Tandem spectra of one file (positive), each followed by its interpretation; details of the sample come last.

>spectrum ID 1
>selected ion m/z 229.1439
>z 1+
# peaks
MZ=229.1436|INT=41 <precursor>
MZ=173.1174|INT=33 <C9H17O3+ (C3H4O lost)>
MZ=155.1070|INT=11 <C9H15O2+ (C3H6O2 lost)>
MZ=137.0963|INT=8 <C9H13O+ (C3H8O3 lost)>
MZ=119.0857|INT=10 <C9H11+>
MZ=109.1013|INT=100 <C8H13+>
MZ=81.0702|INT=7 <C6H9+>
Result: C12H21O4+; most likely C12H20O4 as [M+H]+. No structure assigned. Retention 2.5 min.

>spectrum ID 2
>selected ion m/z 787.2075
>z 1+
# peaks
MZ=449.1084|INT=10 <C21H21O11+>
MZ=431.0976|INT=12 <C21H19O10+>
MZ=413.0886|INT=10
MZ=395.0760|INT=15 <C21H15O8+>
MZ=383.0746|INT=5
MZ=367.0811|INT=9 <C20H15O7+>
MZ=353.0653|INT=25 <C19H13O7+>
MZ=343.0843|INT=19
MZ=329.0658|INT=54 <C17H13O7+>
MZ=313.0704|INT=12 <C17H13O6+>
MZ=299.0551|INT=36 <C16H11O6+>
MZ=177.0548|INT=100 <C10H9O3+>
MZ=163.0392|INT=35 <C9H7O3+>
MZ=145.0284|INT=32 <C9H5O2+>
Result: COc1cc(C=CC(=O)OCC2OC(OC3C(c4c(O)cc5oc(-c6ccc(O)c(O)c6)cc(=O)c5c4O)OC(CO)C(O)C3O)C(O)C(O)C2O)ccc1O or a close isomer (C37H38O19, [M+H]+). Class: Flavonoids. Retention 2.5 min.
Possible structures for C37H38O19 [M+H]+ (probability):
  COc1cc(C=CC(=O)OCC2OC(OC3C(c4c(O)cc5oc(-c6ccc(O)c(O)c6)cc(=O)c5c4O)OC(CO)C(O)C3O)C(O)C(O)C2O)ccc1O: 0.19
  7-O-(6-feruoylglucosyl)isoorientin, COc1cc(C=CC(=O)OCC2OC(Oc3cc4oc(-c5ccc(O)c(O)c5)cc(=O)c4c(O)c3C3OC(CO)C(O)C(O)C3O)C(O)C(O)C2O)ccc1O: 0.08
  something else: 0.73

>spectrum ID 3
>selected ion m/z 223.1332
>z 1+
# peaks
MZ=223.1330|INT=16 <precursor>
MZ=205.1214|INT=6
MZ=177.1277|INT=7 <C12H17O+ (CH2O2 lost)>
MZ=163.1121|INT=5 <C11H15O+ (C2H4O2 lost)>
MZ=149.0963|INT=7 <C10H13O+ (C3H6O2 lost)>
MZ=149.0603|INT=8 <C9H9O2+ (C4H10O lost)>
MZ=137.0963|INT=100 <C9H13O+ (C4H6O2 lost)>
MZ=121.0649|INT=43 <C8H9O+>
MZ=109.0648|INT=33 <C7H9O+>
MZ=107.0859|INT=5 <C8H11+>
MZ=105.0702|INT=5 <C8H9+>
MZ=93.0699|INT=5 <C7H9+>
MZ=87.0442|INT=26 <C4H7O2+>
MZ=81.0702|INT=6 <C6H9+>
Result: Ion formula C13H19O3+; adduct and structure open. Retention 2.6 min.

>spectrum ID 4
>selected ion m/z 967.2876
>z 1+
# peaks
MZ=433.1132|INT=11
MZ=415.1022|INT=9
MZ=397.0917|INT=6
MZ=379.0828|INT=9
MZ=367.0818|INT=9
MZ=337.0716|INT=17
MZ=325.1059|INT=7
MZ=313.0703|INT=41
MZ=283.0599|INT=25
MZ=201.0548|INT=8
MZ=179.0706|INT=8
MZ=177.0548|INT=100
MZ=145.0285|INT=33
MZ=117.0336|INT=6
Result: Not annotated. Retention 2.6 min.

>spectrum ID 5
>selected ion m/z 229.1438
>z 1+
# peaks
MZ=229.1437|INT=44 <precursor>
MZ=173.1174|INT=30 <C9H17O3+ (C3H4O lost)>
MZ=155.1068|INT=11 <C9H15O2+ (C3H6O2 lost)>
MZ=137.0962|INT=6 <C9H13O+ (C3H8O3 lost)>
MZ=119.0856|INT=7 <C9H11+>
MZ=111.0806|INT=4 <C7H11O+>
MZ=109.1013|INT=100 <C8H13+>
MZ=103.0391|INT=4 <C4H7O3+>
MZ=95.0857|INT=6 <C7H11+>
MZ=91.0543|INT=5 <C7H7+>
MZ=83.0857|INT=4 <C6H11+>
MZ=81.0701|INT=7 <C6H9+>
Result: Ion formula C12H21O4+; adduct and structure open. Retention 2.7 min.

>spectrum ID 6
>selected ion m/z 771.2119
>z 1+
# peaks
MZ=433.1135|INT=14 <C21H21O10+>
MZ=415.1034|INT=14 <C21H19O9+>
MZ=397.0923|INT=12 <C21H17O8+>
MZ=379.0811|INT=13 <C21H15O7+>
MZ=367.0815|INT=13 <C20H15O7+>
MZ=361.0714|INT=5 <C21H13O6+>
MZ=337.0707|INT=30 <C19H13O6+>
MZ=313.0706|INT=68 <C17H13O6+>
MZ=309.0746|INT=5
MZ=283.0600|INT=38 <C16H11O5+>
MZ=271.0612|INT=5 <C15H11O5+>
MZ=177.0549|INT=100 <C10H9O3+>
MZ=145.0285|INT=29 <C9H5O2+>
MZ=117.0333|INT=5 <C8H5O+>
Result: Ion formula C37H39O18+; adduct and structure open. Retention 2.8 min.

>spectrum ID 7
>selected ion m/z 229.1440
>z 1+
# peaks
MZ=229.1436|INT=46 <precursor>
MZ=173.1174|INT=31 <C9H17O3+ (C3H4O lost)>
MZ=155.1069|INT=10 <C9H15O2+ (C3H6O2 lost)>
MZ=137.0962|INT=6 <C9H13O+ (C3H8O3 lost)>
MZ=119.0856|INT=8 <C9H11+>
MZ=109.1013|INT=100 <C8H13+>
MZ=95.0856|INT=5 <C7H11+>
MZ=81.0701|INT=6 <C6H9+>
Result: Ion formula C12H21O4+; adduct and structure open. Retention 2.8 min.

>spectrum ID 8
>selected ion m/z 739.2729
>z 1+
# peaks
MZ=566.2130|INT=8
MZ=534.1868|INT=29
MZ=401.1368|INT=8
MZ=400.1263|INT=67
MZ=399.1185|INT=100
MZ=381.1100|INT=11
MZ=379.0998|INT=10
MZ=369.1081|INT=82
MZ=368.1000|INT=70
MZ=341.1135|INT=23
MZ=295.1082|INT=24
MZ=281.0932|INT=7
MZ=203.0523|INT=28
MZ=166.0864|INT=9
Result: No annotation. Retention 2.9 min.

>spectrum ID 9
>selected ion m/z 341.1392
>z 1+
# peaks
MZ=323.1283|INT=50 <C20H19O4+ (H2O lost)>
MZ=311.1272|INT=23 <C19H19O4+ (CH2O lost)>
MZ=296.1039|INT=20 <C18H16O4+•>
MZ=291.1016|INT=47 <C19H15O3+ (CH6O2 lost)>
MZ=279.1017|INT=33 <C18H15O3+ (C2H6O2 lost)>
MZ=270.0876|INT=13
MZ=263.1066|INT=22 <C18H15O2+ (C2H6O3 lost)>
MZ=247.0758|INT=14 <C17H11O2+ (C3H10O3 lost)>
MZ=217.0863|INT=44 <C13H13O3+>
MZ=199.0762|INT=12 <C13H11O2+>
MZ=189.0913|INT=34 <C12H13O2+>
MZ=187.0755|INT=67 <C12H11O2+>
MZ=174.0680|INT=14 <C11H10O2+•>
MZ=137.0598|INT=100 <C8H9O2+>
Result: Ion formula C20H21O5+; adduct and structure open. Retention 2.9 min.

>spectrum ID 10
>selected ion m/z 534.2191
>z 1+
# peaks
MZ=337.1291|INT=12 <C17H21O7+>
MZ=233.1174|INT=69 <C14H17O3+>
MZ=215.1070|INT=100 <C14H15O2+>
MZ=205.1222|INT=23 <C13H17O2+>
MZ=197.0964|INT=17 <C14H13O+>
MZ=187.1119|INT=55 <C13H15O+>
MZ=173.0963|INT=97 <C12H13O+>
MZ=159.1171|INT=15 <C12H15+>
MZ=159.0804|INT=9 <C11H11O+>
MZ=145.1013|INT=27 <C11H13+>
MZ=143.0707|INT=9 <C7H11O3+>
MZ=133.0649|INT=27 <C9H9O+>
MZ=121.0648|INT=32 <C8H9O+>
MZ=105.0700|INT=25 <C8H9+>
Result: C23H36NO13+; most likely C23H32O13 as [M+NH4]+. No structure assigned. Retention 2.9 min.

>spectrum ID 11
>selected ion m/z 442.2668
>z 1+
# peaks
MZ=259.0816|INT=9
MZ=241.0711|INT=10 <C11H13O6+>
MZ=223.0601|INT=6 <C11H11O5+>
MZ=163.0605|INT=19 <C6H11O5+>
MZ=145.0497|INT=82 <C6H9O4+>
MZ=133.1011|INT=30
MZ=133.0496|INT=45 <C5H9O4+>
MZ=127.0392|INT=56 <C6H7O3+>
MZ=115.0392|INT=41 <C5H7O3+>
MZ=109.0284|INT=12 <C6H5O2+>
MZ=97.0286|INT=72 <C5H5O2+>
MZ=85.0286|INT=100 <C4H5O2+>
Result: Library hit: 2-octoxy-6-[[(2S,3R,4S,5R)-3,4,5-trihydroxyoxan-2-yl]oxymethyl]oxane-3,4,5-triol; C19H36O10; [M+NH4]+; CCCCCCCCOC1OC(COC2OCC(O)C(O)C2O)C(O)C(O)C1O. Stereochemistry is not determined. (Fatty Acyls). Retention 3.0 min.

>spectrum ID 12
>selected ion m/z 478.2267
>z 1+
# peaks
MZ=388.4089|INT=7
MZ=199.0966|INT=9 <C10H15O4+>
MZ=167.1066|INT=11 <C10H15O2+>
MZ=149.0963|INT=8 <C10H13O+>
MZ=145.0496|INT=62 <C6H9O4+>
MZ=133.0498|INT=54 <C5H9O4+>
MZ=127.0391|INT=48 <C6H7O3+>
MZ=121.1015|INT=26 <C9H13+>
MZ=115.0390|INT=52 <C5H7O3+>
MZ=97.0286|INT=100 <C5H5O2+>
MZ=93.0701|INT=11 <C7H9+>
MZ=87.0442|INT=12 <C4H7O2+>
MZ=85.0286|INT=91 <C4H5O2+>
MZ=81.0339|INT=7 <C5H5O+>
Result: C21H36NO11+; most likely C21H32O11 as [M+NH4]+. No structure assigned. Retention 3.0 min.

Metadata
Organism or sample type: Cucumis melo
MS platform: Q Exactive
Treatment: Bacillus FZB42
Material: stem 2
Title: bacterized plants
